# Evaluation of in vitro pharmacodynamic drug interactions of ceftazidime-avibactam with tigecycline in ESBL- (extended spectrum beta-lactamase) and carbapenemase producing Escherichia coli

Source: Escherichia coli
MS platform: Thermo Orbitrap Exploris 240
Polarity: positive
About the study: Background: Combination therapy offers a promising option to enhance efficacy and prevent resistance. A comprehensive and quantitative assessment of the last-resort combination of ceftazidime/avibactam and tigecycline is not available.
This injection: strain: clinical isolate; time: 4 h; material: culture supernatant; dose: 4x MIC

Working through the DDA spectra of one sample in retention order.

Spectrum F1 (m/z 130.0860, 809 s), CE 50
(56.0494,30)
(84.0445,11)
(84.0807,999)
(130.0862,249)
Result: The ion is C6H12NO2+. Class: Carboxylic acids and derivatives. May be an in-source fragment. Estimated probability 1.00.
Assigned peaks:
84.0807 C5H10N+
130.0862 C6H12NO2+ (precursor)

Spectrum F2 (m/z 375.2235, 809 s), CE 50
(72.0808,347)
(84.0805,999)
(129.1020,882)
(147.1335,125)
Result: Ion C16H31N4O6+, likely [M+H]+ of C16H30N4O6; structure open. Class: Polypeptides. Estimated probability 0.98.
Assigned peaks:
72.0808 C4H10N+
84.0805 C5H10N+
129.1020 C6H13N2O+

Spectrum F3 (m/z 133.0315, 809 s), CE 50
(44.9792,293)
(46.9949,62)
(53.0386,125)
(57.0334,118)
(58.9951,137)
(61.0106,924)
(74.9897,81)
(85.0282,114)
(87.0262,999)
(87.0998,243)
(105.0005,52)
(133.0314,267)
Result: The ion is C5H9O2S+. Estimated probability 1.00.
Assigned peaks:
44.9792 CHS+
46.9949 CH3S+
53.0386 C4H5+
57.0334 C3H5O+
58.9951 C2H3S+
61.0106 C2H5S+
74.9897 C2H3OS+
85.0282 C4H5O2+
87.0262 C4H7S+
105.0005 C3H5O2S+
133.0314 C5H9O2S+ (precursor)

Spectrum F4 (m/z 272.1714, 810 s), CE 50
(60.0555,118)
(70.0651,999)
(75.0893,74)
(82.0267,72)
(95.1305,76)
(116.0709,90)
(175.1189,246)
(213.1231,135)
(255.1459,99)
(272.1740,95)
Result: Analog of 2-(2-amino-5-carbamimidamidopentanamido)-3-methylpentanoic acid (CCC(C)C(NC(=O)C(N)CCCN=C(N)N)C(=O)O); mass difference -16.0313, -CH4. So [M+H]+ of C11H21N5O3. The link is tentative.
Assigned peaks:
70.0651 C4H8N+
116.0709 C5H10NO2+
175.1189 C6H15N4O2+
213.1231 C10H17N2O3+
272.1740 C11H22N5O3+ (precursor)

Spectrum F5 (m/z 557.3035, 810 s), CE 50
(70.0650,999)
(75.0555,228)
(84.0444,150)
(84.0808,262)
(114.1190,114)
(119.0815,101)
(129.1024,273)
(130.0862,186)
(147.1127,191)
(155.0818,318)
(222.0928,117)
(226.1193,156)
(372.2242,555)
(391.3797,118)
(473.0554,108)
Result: Ion C23H41N8O8+, likely [M+H]+ of C23H40N8O8; structure open. Class: Carboxylic acids and derivatives. Estimated probability 0.96.
Assigned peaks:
70.0650 C4H8N+
75.0555 C2H7N2O+
84.0444 C4H6NO+
84.0808 C5H10N+
119.0815 C4H11N2O2+
129.1024 C6H13N2O+
130.0862 C6H12NO2+
147.1127 C6H15N2O2+
155.0818 C7H11N2O2+
372.2242 C16H30N5O5+
Structure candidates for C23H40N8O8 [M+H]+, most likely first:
CC(NC(=O)CNC(=O)C1CCCN1C(=O)C(CCC(N)=O)NC(=O)CN)C(=O)NC(CCCCN)C(=O)O (in silico) 0.16
something else 0.84

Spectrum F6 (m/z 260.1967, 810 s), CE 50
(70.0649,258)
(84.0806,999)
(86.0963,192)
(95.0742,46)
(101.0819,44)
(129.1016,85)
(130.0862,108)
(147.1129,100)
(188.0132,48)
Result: Ion C12H26N3O3+, likely [M+H]+ of C12H25N3O3; structure open. Class: Carboxylic acids and derivatives. Estimated probability 0.98.
Assigned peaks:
70.0649 C4H8N+
84.0806 C5H10N+
86.0963 C5H12N+
129.1016 C6H13N2O+
130.0862 C6H12NO2+
147.1129 C6H15N2O2+

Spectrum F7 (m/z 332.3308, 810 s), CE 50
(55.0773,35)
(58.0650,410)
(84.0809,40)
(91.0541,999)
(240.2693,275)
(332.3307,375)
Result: The ion is C23H42N+. Class: Benzene and substituted derivatives. Estimated probability 1.00.
Assigned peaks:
58.0650 C3H8N+
91.0541 C7H7+
240.2693 C16H34N+
332.3307 C23H42N+ (precursor)

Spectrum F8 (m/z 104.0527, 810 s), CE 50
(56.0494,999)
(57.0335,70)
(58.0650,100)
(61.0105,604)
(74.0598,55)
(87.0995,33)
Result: The ion is C4H10NS+. May be an in-source fragment. Estimated probability 1.00.
Assigned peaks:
56.0494 C3H6N+
58.0650 C3H8N+
61.0105 C2H5S+
